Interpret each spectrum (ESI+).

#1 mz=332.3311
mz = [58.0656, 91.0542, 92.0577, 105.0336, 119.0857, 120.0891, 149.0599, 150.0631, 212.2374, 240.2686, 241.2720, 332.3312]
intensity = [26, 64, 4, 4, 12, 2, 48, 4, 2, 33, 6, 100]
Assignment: Composition C23H42N+; not identified further. Class: Benzene and substituted derivatives. It comes off at 343 s.
Peak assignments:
58.0656 C3H8N+
91.0542 C7H7+
119.0857 C9H11+
240.2686 C16H34N+ loss of C7H8
332.3312 C23H42N+ precursor

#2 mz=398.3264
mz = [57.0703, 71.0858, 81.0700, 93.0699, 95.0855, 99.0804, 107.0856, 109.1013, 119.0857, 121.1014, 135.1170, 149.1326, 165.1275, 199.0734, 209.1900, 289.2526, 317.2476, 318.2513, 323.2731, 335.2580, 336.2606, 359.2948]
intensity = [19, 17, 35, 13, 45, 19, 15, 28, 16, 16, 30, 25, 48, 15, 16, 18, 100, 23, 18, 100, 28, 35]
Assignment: Likely formula C23H40O4 ([M+NH4]+, ion C23H44NO4+). It comes off at 345 s.
Peak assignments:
57.0703 C4H9+
71.0858 C5H11+
81.0700 C6H9+
93.0699 C7H9+
95.0855 C7H11+
99.0804 C6H11O+
107.0856 C8H11+
109.1013 C8H13+
119.0857 C9H11+
121.1014 C9H13+
135.1170 C10H15+
149.1326 C11H17+
165.1275 C11H17O+
209.1900 C14H25O+
289.2526 C20H33O+
317.2476 C21H33O2+ loss of C2H11NO2
335.2580 C21H35O3+ loss of C2H9NO

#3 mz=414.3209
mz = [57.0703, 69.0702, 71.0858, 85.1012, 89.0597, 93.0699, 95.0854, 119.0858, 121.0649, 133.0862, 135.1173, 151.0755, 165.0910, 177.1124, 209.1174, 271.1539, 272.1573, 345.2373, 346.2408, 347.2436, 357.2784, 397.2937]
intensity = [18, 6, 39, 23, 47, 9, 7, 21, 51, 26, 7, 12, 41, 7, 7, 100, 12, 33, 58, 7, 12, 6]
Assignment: Likely formula C23H40O5 ([M+NH4]+, ion C23H44NO5+). It comes off at 354 s.
Chance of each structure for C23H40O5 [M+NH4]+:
nonoxynol 4, CCCCCCCCCc1ccc(OCCOCCOCCOCCO)cc1: 0.06
CCCCCCC(C)(C)c1ccc(OCCOCCOCCOCCO)cc1: 0.04
not listed: 0.90
Peak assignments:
57.0703 C4H9+
69.0702 C5H9+
71.0858 C5H11+
85.1012 C6H13+
93.0699 C7H9+
95.0854 C7H11+
119.0858 C9H11+
121.0649 C8H9O+
135.1173 C10H15+
151.0755 C9H11O2+
165.0910 C10H13O2+
209.1174 C12H17O3+
271.1539 C14H23O5+

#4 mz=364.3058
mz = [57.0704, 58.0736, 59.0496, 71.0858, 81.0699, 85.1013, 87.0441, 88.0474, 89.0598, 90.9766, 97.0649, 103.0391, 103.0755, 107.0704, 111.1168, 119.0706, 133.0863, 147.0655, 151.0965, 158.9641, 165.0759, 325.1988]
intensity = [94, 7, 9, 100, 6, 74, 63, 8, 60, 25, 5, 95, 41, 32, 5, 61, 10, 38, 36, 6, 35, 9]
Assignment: Likely formula C19H38O5 ([M+NH4]+, ion C19H42NO5+). It comes off at 372 s.
Chance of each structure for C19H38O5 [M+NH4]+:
2-[2-(2-tridecoxyethoxy)ethoxy]acetic acid, CCCCCCCCCCCCCOCCOCCOCC(=O)O: 0.36
not listed: 0.64
Peak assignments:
57.0704 C4H9+
59.0496 C3H7O+
71.0858 C5H11+
81.0699 C6H9+
85.1013 C6H13+
87.0441 C4H7O2+
97.0649 C6H9O+
103.0391 C4H7O3+
103.0755 C5H11O2+
107.0704 C4H11O3+
111.1168 C8H15+
119.0706 C5H11O3+
147.0655 C6H11O4+
151.0965 C6H15O4+
165.0759 C6H13O5+

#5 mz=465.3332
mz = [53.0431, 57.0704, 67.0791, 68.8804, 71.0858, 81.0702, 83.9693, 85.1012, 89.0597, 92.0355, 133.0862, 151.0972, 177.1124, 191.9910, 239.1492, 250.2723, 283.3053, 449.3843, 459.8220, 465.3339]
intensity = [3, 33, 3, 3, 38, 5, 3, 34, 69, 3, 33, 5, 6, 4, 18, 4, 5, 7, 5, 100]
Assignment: Composition C29H46NaO3+; not identified further. This ion alone may not settle the call. It comes off at 390 s.
Peak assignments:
57.0704 C4H9+
71.0858 C5H11+
81.0702 C6H9+
85.1012 C6H13+
465.3339 C29H46NaO3+ precursor

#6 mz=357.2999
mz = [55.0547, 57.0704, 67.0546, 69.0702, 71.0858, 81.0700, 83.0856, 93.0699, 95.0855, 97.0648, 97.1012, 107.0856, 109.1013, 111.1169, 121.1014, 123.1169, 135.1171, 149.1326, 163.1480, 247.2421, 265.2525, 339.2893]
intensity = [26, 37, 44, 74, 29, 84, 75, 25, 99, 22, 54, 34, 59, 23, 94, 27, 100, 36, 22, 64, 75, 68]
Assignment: Lipid MG 18:1 (C21H40O4, [M+H]+); chains and positions are not fixed. It comes off at 397 s.
Peak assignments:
55.0547 C4H7+
57.0704 C4H9+
67.0546 C5H7+
69.0702 C5H9+
71.0858 C5H11+
81.0700 C6H9+
83.0856 C6H11+
93.0699 C7H9+
95.0855 C7H11+
97.0648 C6H9O+
97.1012 C7H13+
107.0856 C8H11+
109.1013 C8H13+
111.1169 C8H15+
121.1014 C9H13+
123.1169 C9H15+
135.1171 C10H15+
149.1326 C11H17+
163.1480 C12H19+
247.2421 C18H31+
265.2525 C18H33O+ loss of C3H8O3
339.2893 C21H39O3+ loss of H2O

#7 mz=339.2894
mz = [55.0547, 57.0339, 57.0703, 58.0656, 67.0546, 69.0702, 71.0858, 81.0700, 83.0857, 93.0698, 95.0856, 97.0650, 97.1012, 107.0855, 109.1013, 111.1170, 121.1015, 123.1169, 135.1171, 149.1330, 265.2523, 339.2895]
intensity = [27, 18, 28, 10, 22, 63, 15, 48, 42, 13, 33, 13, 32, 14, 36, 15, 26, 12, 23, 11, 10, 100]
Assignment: Composition C21H39O3+; not identified further. Possibly an in-source product of scan 6. It comes off at 397 s.
Peak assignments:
55.0547 C4H7+
57.0339 C3H5O+
57.0703 C4H9+
67.0546 C5H7+
69.0702 C5H9+
71.0858 C5H11+
81.0700 C6H9+
83.0857 C6H11+
93.0698 C7H9+
95.0856 C7H11+
97.0650 C6H9O+
97.1012 C7H13+
107.0855 C8H11+
109.1013 C8H13+
111.1170 C8H15+
121.1015 C9H13+
123.1169 C9H15+
135.1171 C10H15+
149.1330 C11H17+
265.2523 C18H33O+ loss of C3H6O2
339.2895 C21H39O3+ precursor

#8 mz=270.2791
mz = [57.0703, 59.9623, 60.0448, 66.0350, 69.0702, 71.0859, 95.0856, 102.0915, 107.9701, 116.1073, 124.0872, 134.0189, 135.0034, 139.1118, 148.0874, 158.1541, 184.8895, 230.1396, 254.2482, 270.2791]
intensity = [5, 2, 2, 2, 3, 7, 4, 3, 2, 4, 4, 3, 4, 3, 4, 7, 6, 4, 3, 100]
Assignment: Composition C17H36NO+; not identified further. It comes off at 402 s.
Chance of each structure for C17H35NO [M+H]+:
Capsi-amide, CC(=O)NCCCCCCCCCCCCC(C)C: 0.16
7-methyl-N-octyloctanamide, CCCCCCCCNC(=O)CCCCCC(C)C: 0.07
N-Methyl hexadecanamide, CCCCCCCCCCCCCCCC(=O)NC: 0.06
N-octylnonanamide, CCCCCCCCNC(=O)CCCCCCCC: 0.04
not listed: 0.67
Peak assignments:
57.0703 C4H9+
60.0448 C2H6NO+
69.0702 C5H9+
71.0859 C5H11+
95.0856 C7H11+
102.0915 C5H12NO+
116.1073 C6H14NO+
139.1118 C9H15O+
158.1541 C9H20NO+
254.2482 C16H32NO+ loss of CH4
270.2791 C17H36NO+ precursor

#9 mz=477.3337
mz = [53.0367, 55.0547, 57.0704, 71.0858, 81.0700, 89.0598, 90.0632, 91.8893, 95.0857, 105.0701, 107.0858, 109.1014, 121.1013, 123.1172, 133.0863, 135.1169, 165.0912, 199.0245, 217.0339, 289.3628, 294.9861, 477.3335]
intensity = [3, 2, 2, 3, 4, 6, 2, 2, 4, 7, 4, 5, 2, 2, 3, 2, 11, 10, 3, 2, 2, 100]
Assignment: Composition C30H46NaO3+; not identified further. This ion alone may not settle the call. It comes off at 402 s.
Peak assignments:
55.0547 C4H7+
57.0704 C4H9+
71.0858 C5H11+
81.0700 C6H9+
95.0857 C7H11+
105.0701 C8H9+
107.0858 C8H11+
109.1014 C8H13+
121.1013 C9H13+
123.1172 C9H15+
135.1169 C10H15+
165.0912 C10H13O2+
477.3335 C30H46NaO3+ precursor

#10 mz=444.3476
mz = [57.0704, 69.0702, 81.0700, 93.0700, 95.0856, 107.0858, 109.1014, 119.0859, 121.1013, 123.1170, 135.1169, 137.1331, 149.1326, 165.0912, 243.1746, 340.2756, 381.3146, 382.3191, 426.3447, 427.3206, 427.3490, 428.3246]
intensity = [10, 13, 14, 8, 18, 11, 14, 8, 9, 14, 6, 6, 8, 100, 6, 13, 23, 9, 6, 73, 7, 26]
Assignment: Ion formula probably C28H46NO3+. This ion alone may not settle the call. It comes off at 402 s.
Peak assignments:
57.0704 C4H9+
69.0702 C5H9+
81.0700 C6H9+
93.0700 C7H9+
95.0856 C7H11+
107.0858 C8H11+
109.1014 C8H13+
119.0859 C9H11+
121.1013 C9H13+
123.1170 C9H15+
135.1169 C10H15+
137.1331 C10H17+
149.1326 C11H17+
165.0912 C10H13O2+
243.1746 C17H23O+
340.2756 C24H36O+•
381.3146 C27H41O+ loss of CH5NO2
427.3206 C28H43O3+ loss of NH3

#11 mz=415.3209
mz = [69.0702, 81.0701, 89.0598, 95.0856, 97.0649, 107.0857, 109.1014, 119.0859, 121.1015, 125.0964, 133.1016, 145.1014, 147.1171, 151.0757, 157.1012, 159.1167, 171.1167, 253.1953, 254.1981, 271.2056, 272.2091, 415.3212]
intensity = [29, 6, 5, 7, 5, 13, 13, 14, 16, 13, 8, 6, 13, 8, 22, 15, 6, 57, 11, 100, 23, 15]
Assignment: Tentative: diosgenin (C27H42O3, [M+H]+), C1CC(O)CC2=CCC3C(CCC4(C)C3CC3OC5(CCC(C)CO5)C(C)C34)C12C, or a close isomer. It comes off at 404 s.
Peak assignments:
69.0702 C5H9+
95.0856 C7H11+
107.0857 C8H11+
109.1014 C8H13+
121.1015 C9H13+
133.1016 C10H13+
145.1014 C11H13+
147.1171 C11H15+
157.1012 C12H13+
159.1167 C12H15+
171.1167 C13H15+
253.1953 C19H25+
271.2056 C19H27O+
415.3212 C27H43O3+ precursor

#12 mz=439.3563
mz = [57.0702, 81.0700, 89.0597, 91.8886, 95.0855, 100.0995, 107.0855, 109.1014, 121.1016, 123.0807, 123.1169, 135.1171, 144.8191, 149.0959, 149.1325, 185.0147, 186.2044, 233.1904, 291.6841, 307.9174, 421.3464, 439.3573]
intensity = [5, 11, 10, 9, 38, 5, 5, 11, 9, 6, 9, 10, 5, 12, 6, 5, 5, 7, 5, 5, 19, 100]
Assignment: Ion formula probably C30H47O2+. It comes off at 447 s.
Peak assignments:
57.0702 C4H9+
81.0700 C6H9+
95.0855 C7H11+
107.0855 C8H11+
109.1014 C8H13+
121.1016 C9H13+
123.0807 C8H11O+
123.1169 C9H15+
135.1171 C10H15+
149.0959 C10H13O+
149.1325 C11H17+
233.1904 C16H25O+
421.3464 C30H45O+ loss of H2O
439.3573 C30H47O2+ precursor

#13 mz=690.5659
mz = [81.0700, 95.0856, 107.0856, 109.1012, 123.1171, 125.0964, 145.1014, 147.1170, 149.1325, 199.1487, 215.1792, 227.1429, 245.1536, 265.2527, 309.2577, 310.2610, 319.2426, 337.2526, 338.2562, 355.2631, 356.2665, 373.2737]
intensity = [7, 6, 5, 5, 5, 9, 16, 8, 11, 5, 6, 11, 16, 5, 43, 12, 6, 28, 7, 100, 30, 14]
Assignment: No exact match. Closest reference: *OC1CCC2(C)C(CCC3C2CC(=O)C2(C)C(C(C)CCC(=O)O)CCC32)C1 with * = one 18:1 acyl chain ([M+NH4]+ 672.5562), shifted by +18.0106 (+H2O). That gives C42H76NO6+. The scaffold is a hypothesis. It comes off at 469 s.
Peak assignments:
81.0700 C6H9+
95.0856 C7H11+
107.0856 C8H11+
109.1012 C8H13+
123.1171 C9H15+
125.0964 C8H13O+
145.1014 C11H13+
147.1170 C11H15+
149.1325 C11H17+
199.1487 C15H19+
215.1792 C16H23+
227.1429 C16H19O+
245.1536 C16H21O2+
309.2577 C23H33+
319.2426 C24H31+
337.2526 C24H33O+
355.2631 C24H35O2+
373.2737 C24H37O3+

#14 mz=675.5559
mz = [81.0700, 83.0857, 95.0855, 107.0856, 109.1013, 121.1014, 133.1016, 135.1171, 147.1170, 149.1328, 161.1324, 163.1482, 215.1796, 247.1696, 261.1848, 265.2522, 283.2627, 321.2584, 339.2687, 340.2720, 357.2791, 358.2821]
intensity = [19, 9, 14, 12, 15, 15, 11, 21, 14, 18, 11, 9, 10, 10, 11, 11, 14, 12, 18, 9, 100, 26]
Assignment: Composition C42H75O6+; not identified further. Class: Steroids and steroid derivatives. It comes off at 487 s.
Peak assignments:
81.0700 C6H9+
83.0857 C6H11+
95.0855 C7H11+
107.0856 C8H11+
109.1013 C8H13+
121.1014 C9H13+
133.1016 C10H13+
135.1171 C10H15+
147.1170 C11H15+
149.1328 C11H17+
161.1324 C12H17+
163.1482 C12H19+
215.1796 C16H23+
247.1696 C16H23O2+
261.1848 C17H25O2+
265.2522 C18H33O+
283.2627 C18H35O2+
321.2584 C24H33+
339.2687 C24H35O+
357.2791 C24H37O2+

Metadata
Species: Homo sapiens
MS platform: Q Exactive
Study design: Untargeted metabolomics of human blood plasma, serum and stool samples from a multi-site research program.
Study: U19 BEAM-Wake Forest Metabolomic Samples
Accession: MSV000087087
